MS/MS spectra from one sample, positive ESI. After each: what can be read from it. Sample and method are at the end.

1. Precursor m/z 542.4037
71.049|29 C4H7O+
81.070|23 C6H9+
107.085|26 C8H11+
109.101|35 C8H13+
125.096|89 C8H13O+
127.111|100 C8H15O+
133.101|27 C10H13+
143.106|27 C8H15O2+
145.101|22 C11H13+
147.116|24 C11H15+
153.091|36 C9H13O2+
155.106|82 C9H15O2+
159.116|33 C12H15+
181.122|23 C11H17O2+
218.081|23 C12H12NO3+
453.335|37 C30H45O3+
471.346|73 C30H47O4+
489.356|53 C30H49O5+
ID: Ion formula C30H56NO7+; adduct and structure open. Class: Prenol lipids. Confidence 0.99. Retention 359 s.

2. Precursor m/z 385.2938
55.054|29 C4H7+
67.054|53 C5H7+
69.070|27 C5H9+
71.049|38 C4H7O+
81.070|100 C6H9+
83.085|57 C6H11+
93.070|34 C7H9+
95.085|82 C7H11+
99.080|26 C6H11O+
107.085|28 C8H11+
109.101|42 C8H13+
113.096|28 C7H13O+
121.101|29
123.116|27 C9H15+
135.116|29 C10H15+
147.116|29 C11H15+
279.231|36 C18H31O2+
353.267|33 C21H37O4+
ID: Tentative composition C22H41O5+. Confidence 0.53. Retention 360 s.

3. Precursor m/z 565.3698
517.146|5
529.145|5
529.348|28
530.352|6
547.157|1
547.359|48 C30H52NaO7+
548.363|9
565.369|100 C30H54NaO8+ (precursor)
ID: Ion formula C30H54NaO8+; adduct and structure open. Another ion of the same compound would help confirm this. Confidence 0.97. Retention 364 s.

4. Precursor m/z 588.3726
81.070|10 C6H9+
82.065|8 C5H8N+
83.085|6 C6H11+
93.070|5 C7H9+
94.065|13 C6H8N+
95.085|8 C7H11+
120.080|6 C8H10N+
126.091|21 C7H12NO+
138.091|100 C8H12NO+
156.101|17 C8H14NO2+
235.205|5 C16H27O+
252.231|10 C16H30NO+
344.294|8 C23H38NO+
360.288|22 C23H38NO2+
372.288|9
390.299|17 C24H40NO3+
408.309|42 C24H42NO4+
409.312|6
ID: C30H54NO10+; most likely C30H53NO10 as [M+H]+. No structure assigned. Confidence 0.82. Retention 365 s.

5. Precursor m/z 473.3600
71.049|39
81.070|34 C6H9+
93.070|25 C7H9+
95.085|35 C7H11+
107.085|45 C8H11+
109.101|52 C8H13+
119.085|30 C9H11+
121.101|41
125.096|100 C8H13O+
127.111|95 C8H15O+
133.101|32 C10H13+
135.116|37 C10H15+
145.101|31 C11H13+
147.116|37 C11H15+
155.106|44
159.116|30 C12H15+
161.132|24 C12H17+
455.351|34 C30H47O3+
ID: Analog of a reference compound (CC1(C(=O)O)CCC2(C)CCC3(C)C(=C2C1)CC(=O)C1C2(C)CCC(=O)C(C)(C)C2CCC13C); mass difference +4.0313, +H4. Formula C30H48O4, [M+H]+. The link is tentative. Retention 370 s.

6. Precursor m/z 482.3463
71.049|21 C4H7O+
81.070|18 C6H9+
95.085|34 C7H11+
101.059|21 C5H9O2+
107.085|15 C8H11+
109.101|19 C8H13+
121.101|21
125.096|20 C8H13O+
127.111|100 C8H15O+
133.101|30 C10H13+
145.101|16 C11H13+
147.116|16 C11H15+
155.106|96 C9H15O2+
159.116|14 C12H15+
167.106|16 C10H15O2+
411.289|18 C27H39O3+
429.298|33 C27H41O4+
447.309|26 C27H43O5+
ID: Tentative composition C27H48NO6+. Another ion of the same compound would help confirm this. Confidence 0.84. Retention 373 s.

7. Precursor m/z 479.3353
85.065|19 C5H9O+
115.075|12 C6H11O2+
145.101|19 C11H13+
147.116|13 C11H15+
173.132|26 C13H17+
227.179|18 C17H23+
251.179|35 C19H23+
269.189|61
287.200|27 C19H27O2+
289.215|13 C19H29O2+
301.215|100 C20H29O2+
302.218|12
308.294|19
319.226|80 C20H31O3+
320.229|12
403.283|12 C25H39O4+
461.325|40 C28H45O5+
479.335|17 C28H47O6+ (precursor)
ID: C28H47O6+; most likely C28H46O6 as [M+H]+. No structure assigned. Confidence 0.99. Retention 381 s.

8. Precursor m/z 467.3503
55.054|10 C4H7+
57.070|11 C4H9+
69.070|23 C5H9+
71.085|10 C5H11+
81.070|25 C6H9+
83.085|20 C6H11+
95.085|31 C7H11+
107.085|15 C8H11+
109.101|22 C8H13+
121.101|21
123.116|51 C9H15+
135.117|11 C10H15+
219.138|10 C14H19O2+
313.273|16 C19H37O3+
327.229|10
407.294|10 C28H39O2+
449.341|34 C31H45O2+
467.352|100 C31H47O3+ (precursor)
ID: Ion formula C31H47O3+; adduct and structure open. Confidence 1.00. Retention 384 s.

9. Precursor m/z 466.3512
81.070|44 C6H9+
82.065|63 C5H8N+
93.070|30 C7H9+
95.085|43 C7H11+
107.085|28 C8H11+
109.101|34 C8H13+
119.085|27 C9H11+
121.101|30
123.117|27 C9H15+
125.096|42 C8H13O+
127.112|56 C8H15O+
133.101|35 C10H13+
147.117|24 C11H15+
155.106|28 C9H15O2+
161.096|65 C11H13O+
178.122|100 C11H16NO+
235.205|23 C16H27O+
448.341|34 C27H46NO4+
ID: C27H48NO5+; most likely C27H47NO5 as [M+H]+. No structure assigned. Confidence 0.78. Retention 389 s.

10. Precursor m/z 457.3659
69.070|43 C5H9+
71.049|40 C4H7O+
81.070|54 C6H9+
93.070|35 C7H9+
95.085|52 C7H11+
107.085|57 C8H11+
109.101|95 C8H13+
119.085|37 C9H11+
121.101|40
123.116|32 C9H15+
125.096|63 C8H13O+
127.111|100
133.101|33 C10H13+
135.117|42 C10H15+
145.101|29 C11H13+
147.116|47 C11H15+
155.106|36
159.116|36 C12H15+
ID: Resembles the [M+H-H2O]+ spectrum of Protopanaxadiol (CC(C)=CCCC(C)(O)C1CCC2(C)C1C(O)CC1C3(C)CCC(O)C(C)(C)C3CCC12C, m/z 443.3884); the precursor differs by +O -H2. Ion formula C30H49O3+. Treat the relationship as a lead only. Retention 396 s.

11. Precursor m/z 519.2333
81.070|1 C6H9+
95.085|1 C7H11+
107.085|1 C8H11+
135.080|2 C9H11O+
177.018|1 C9H5O4+
177.052|25 C8H10NaO3+
191.106|5 C12H15O2+
263.051|1 C11H12NaO6+
321.181|4 C20H26NaO2+
365.170|23
365.210|4 C24H29O3+
366.175|3
367.185|2
367.225|6 C24H31O3+
406.200|1
475.246|1
501.355|5
519.234|100 C29H36NaO7+ (precursor)
ID: C29H36NaO7+; most likely C29H36O7 as [M+Na]+. No structure assigned. Confidence 0.96. Retention 404 s.

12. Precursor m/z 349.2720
69.070|13 C5H9+
71.049|26 C4H7O+
81.070|30 C6H9+
93.070|21 C7H9+
95.085|25 C7H11+
105.070|27 C8H9+
107.085|29 C8H11+
109.101|24 C8H13+
119.085|20 C9H11+
121.101|18
127.111|58 C8H15O+
133.101|16 C10H13+
135.117|14 C10H15+
147.116|14 C11H15+
155.106|19 C9H15O2+
159.116|19 C12H15+
161.132|100 C12H17+
227.179|16
ID: Ion formula C22H37O3+; adduct and structure open. Confidence 0.98. Retention 406 s.

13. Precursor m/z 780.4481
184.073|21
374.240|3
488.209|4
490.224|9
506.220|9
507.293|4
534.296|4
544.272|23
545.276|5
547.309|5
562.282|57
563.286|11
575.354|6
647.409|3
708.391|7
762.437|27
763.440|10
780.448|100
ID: Unassigned. Retention 414 s.

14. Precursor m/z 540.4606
69.070|38 C5H9+
71.049|35 C4H7O+
81.070|35 C6H9+
95.085|55 C7H11+
107.085|50 C8H11+
109.101|69 C8H13+
121.101|38
123.116|34 C9H15+
125.096|77 C8H13O+
127.111|100 C8H15O+
135.116|52 C10H15+
147.116|36 C11H15+
149.132|44 C11H17+
155.106|57 C9H15O2+
183.137|33 C11H19O2+
211.169|34 C13H23O2+
441.373|32 C30H49O2+
459.384|30
ID: C32H62NO5+ fits the precursor and fragments; [M+NH4]+ of C32H58O5. Structure not assigned. Retention 419 s.

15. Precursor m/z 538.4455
69.070|19 C5H9+
71.049|31 C4H7O+
81.070|24 C6H9+
95.085|25 C7H11+
107.085|31 C8H11+
109.101|36 C8H13+
121.101|27
125.096|55 C8H13O+
127.111|100 C8H15O+
133.101|19 C10H13+
143.106|27 C8H15O2+
147.116|34 C11H15+
155.106|59 C9H15O2+
159.116|25 C12H15+
183.138|26 C11H19O2+
201.164|19 C15H21+
439.356|38 C30H47O2+
457.366|30 C30H49O3+
ID: C32H60NO5+; most likely C32H56O5 as [M+NH4]+. No structure assigned. Confidence 0.78. Retention 431 s.

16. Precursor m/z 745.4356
60.044|59 C2H6NO+
72.081|16 C4H10N+
86.096|37 C5H12N+
136.075|17 C8H10NO+
188.091|15 C8H14NO4+
190.122|17 C12H16NO+
204.138|31 C13H18NO+
206.101|29 C8H16NO5+
250.143|15 C14H20NO3+
437.227|100 C22H33N2O7+
438.230|15
465.222|16 C23H33N2O8+
505.289|47 C27H41N2O7+
533.284|18 C28H41N2O8+
550.311|22 C28H44N3O8+
578.305|19 C29H44N3O9+
618.372|19 C33H52N3O8+
646.367|19 C34H52N3O9+
ID: C39H61N4O10+; most likely C39H60N4O10 as [M+H]+. No structure assigned. Confidence 0.93. Retention 437 s.

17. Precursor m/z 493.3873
69.070|65 C5H9+
71.049|44
81.070|62 C6H9+
93.070|38 C7H9+
95.085|75 C7H11+
107.085|68 C8H11+
109.101|100 C8H13+
121.101|62
123.116|68 C9H15+
125.096|79
127.111|93 C8H15O+
133.101|38 C10H13+
135.116|61 C10H15+
147.116|43 C11H15+
149.132|43 C11H17+
151.111|40 C10H15O+
155.106|40 C9H15O2+
169.122|40 C10H17O2+
ID: Level 3: related to the [M+H-H2O]+ ion of Panaxatriol, CC1(C)CCCC(C)(C2CCC3(C)C2C(O)CC2C4(C)CCC(O)C(C)(C)C4C(O)CC23C)O1, with +H2O2 (+34.0055 Da). That gives C30H53O5+. The formula is firmer than the structure. Retention 445 s.

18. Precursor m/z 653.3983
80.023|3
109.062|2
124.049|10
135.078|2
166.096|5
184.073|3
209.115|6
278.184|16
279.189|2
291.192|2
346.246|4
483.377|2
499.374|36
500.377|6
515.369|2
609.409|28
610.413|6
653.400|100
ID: No annotation. Retention 457 s.

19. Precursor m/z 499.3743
347.254|29 C20H36NaO3+
348.258|3
481.364|1
499.374|100 C30H52NaO4+ (precursor)
ID: C30H52NaO4+; most likely C30H52O4 as [M+Na]+. No structure assigned. Confidence 0.97. Retention 459 s.

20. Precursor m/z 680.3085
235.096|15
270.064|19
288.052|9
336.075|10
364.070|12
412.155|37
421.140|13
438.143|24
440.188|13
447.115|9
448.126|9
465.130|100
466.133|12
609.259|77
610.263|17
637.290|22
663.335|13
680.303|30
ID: Not annotated. Retention 473 s.

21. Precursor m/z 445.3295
57.070|17 C4H9+
69.070|100 C5H9+
81.070|11 C6H9+
83.085|30 C6H11+
95.085|10 C7H11+
107.085|7 C8H11+
109.101|8 C8H13+
125.132|18
133.101|13 C10H13+
145.101|9 C11H13+
147.116|7 C11H15+
149.132|6 C11H17+
159.116|6 C12H15+
161.132|7 C12H17+
285.184|10 C19H25O2+
303.194|6
409.311|10
427.323|17
ID: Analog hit: Ergosterol peroxide | CC(C)C(C)C=CC(C)C1CCC2C1(C)CCC1C23C=CC2(CC(O)CCC12C)OO3 | [M+H]+ | delta +15.9949 | +O. Ion C28H45O4+, neutral C28H44O4. Treat the relationship as a lead only. Retention 475 s.

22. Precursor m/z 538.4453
71.049|29 C4H7O+
95.085|15 C7H11+
107.085|16 C8H11+
109.101|34 C8H13+
125.096|54 C8H13O+
127.111|100 C8H15O+
135.116|19 C10H15+
147.116|19 C11H15+
155.106|46 C9H15O2+
159.116|13 C12H15+
165.127|47 C11H17O+
183.137|43 C11H19O2+
201.163|18 C15H21+
211.168|15 C13H23O2+
287.236|15 C20H31O+
439.356|33 C30H47O2+
457.366|32 C30H49O3+
475.377|31 C30H51O4+
ID: C32H60NO5+; most likely C32H56O5 as [M+NH4]+. No structure assigned. Confidence 0.78. Retention 478 s.

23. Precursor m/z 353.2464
69.070|24 C5H9+
71.013|30 C3H3O2+
81.070|36 C6H9+
93.070|21 C7H9+
95.085|23 C7H11+
107.085|22 C8H11+
119.085|20 C9H11+
131.085|21 C10H11+
157.101|28 C12H13+
171.116|31 C13H15+
173.132|57 C13H17+
185.132|21 C14H17+
189.127|24 C13H17O+
199.148|24 C15H19+
213.163|45 C16H21+
217.122|27 C14H17O2+
283.241|64 C21H31+
353.246|100 C24H33O2+ (precursor)
ID: Ion formula C24H33O2+; adduct and structure open. May be an in-source fragment. Confidence 0.99. Retention 490 s.

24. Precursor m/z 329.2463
55.054|3 C4H7+
57.070|7 C4H9+
62.060|13
69.070|64 C5H9+
81.070|5 C6H9+
83.085|25 C6H11+
85.101|4 C6H13+
93.070|4 C7H9+
95.085|6 C7H11+
97.101|5 C7H13+
107.085|10 C8H11+
109.101|5 C8H13+
119.085|3 C9H11+
121.101|7
133.101|3 C10H13+
145.101|3 C11H13+
163.148|7 C12H19+
329.246|100 C22H33O2+ (precursor)
ID: Ion formula C22H33O2+; adduct and structure open. Confidence 0.99. Retention 491 s.

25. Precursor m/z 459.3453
57.070|18 C4H9+
69.070|100 C5H9+
81.070|22 C6H9+
83.085|56 C6H11+
93.070|10 C7H9+
95.085|21 C7H11+
107.085|16 C8H11+
109.101|23 C8H13+
121.101|16
123.116|12 C9H15+
125.096|11 C8H13O+
127.111|21 C8H15O+
133.101|12 C10H13+
135.116|14 C10H15+
147.116|13 C11H15+
149.132|14 C11H17+
159.116|10 C12H15+
285.184|12
ID: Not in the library, but it fragments like Ergosterol peroxide (CC(C)C(C)C=CC(C)C1CCC2C1(C)CCC1C23C=CC2(CC(O)CCC12C)OO3) offset by +30.0106 = +CH2O. Formula C29H46O4, [M+H]+. The formula is firmer than the structure. Retention 507 s.

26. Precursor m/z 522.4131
69.070|36 C5H9+
71.049|36 C4H7O+
81.070|41 C6H9+
93.070|52 C7H9+
95.085|58 C7H11+
107.085|52 C8H11+
109.101|58 C8H13+
121.101|87
125.096|63 C8H13O+
127.111|100 C8H15O+
135.116|47 C10H15+
149.132|32 C11H17+
155.106|45 C9H15O2+
159.116|31 C12H15+
165.127|41 C11H17O+
283.263|31 C18H35O2+
437.340|36 C30H45O2+
484.384|35
ID: Tentative composition C31H56NO5+. Confidence 0.61. Retention 507 s.

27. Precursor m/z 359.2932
69.070|30 C5H9+
73.028|52 C3H5O2+
81.070|43 C6H9+
95.085|39 C7H11+
107.085|39 C8H11+
109.101|47 C8H13+
119.085|29 C9H11+
123.116|26 C9H15+
149.132|37 C11H17+
161.132|33 C12H17+
163.148|27 C12H19+
173.132|23 C13H17+
175.148|28 C13H19+
187.148|27 C14H19+
257.226|81 C19H29+
297.257|28 C22H33+
341.283|100 C24H37O+
359.293|76 C24H39O2+ (precursor)
ID: Ion formula C24H39O2+; adduct and structure open. Class: Steroids and steroid derivatives. Confidence 0.99. Retention 510 s.

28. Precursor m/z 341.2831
69.070|14 C5H9+
81.070|19 C6H9+
83.085|9 C6H11+
93.070|9 C7H9+
95.085|17 C7H11+
107.085|11 C8H11+
109.101|17 C8H13+
119.085|8 C9H11+
123.116|12 C9H15+
135.116|8 C10H15+
149.132|8 C11H17+
161.132|8 C12H17+
187.148|11 C14H19+
213.163|10 C16H21+
227.179|8 C17H23+
297.257|18 C22H33+
323.272|11 C24H35+
341.282|100 C24H37O+ (precursor)
ID: Ion formula C24H37O+; adduct and structure open. Confidence 1.00. Possibly an in-source product of scan 27. Retention 510 s.

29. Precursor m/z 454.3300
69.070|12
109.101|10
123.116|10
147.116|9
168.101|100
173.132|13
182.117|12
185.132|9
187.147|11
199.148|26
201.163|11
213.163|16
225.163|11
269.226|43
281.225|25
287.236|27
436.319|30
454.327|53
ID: Not annotated. Retention 510 s.

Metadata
Source: Alternaria
Acquired on: Q Exactive
Study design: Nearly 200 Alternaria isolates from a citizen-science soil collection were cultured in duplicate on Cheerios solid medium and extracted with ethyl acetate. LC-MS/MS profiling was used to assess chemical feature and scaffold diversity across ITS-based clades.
Time: 3 weeks
Extract: ethyl acetate
Material: fungal culture extract
Method: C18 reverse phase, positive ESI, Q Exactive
Project: Chemical and Genetic Fungal Diversity
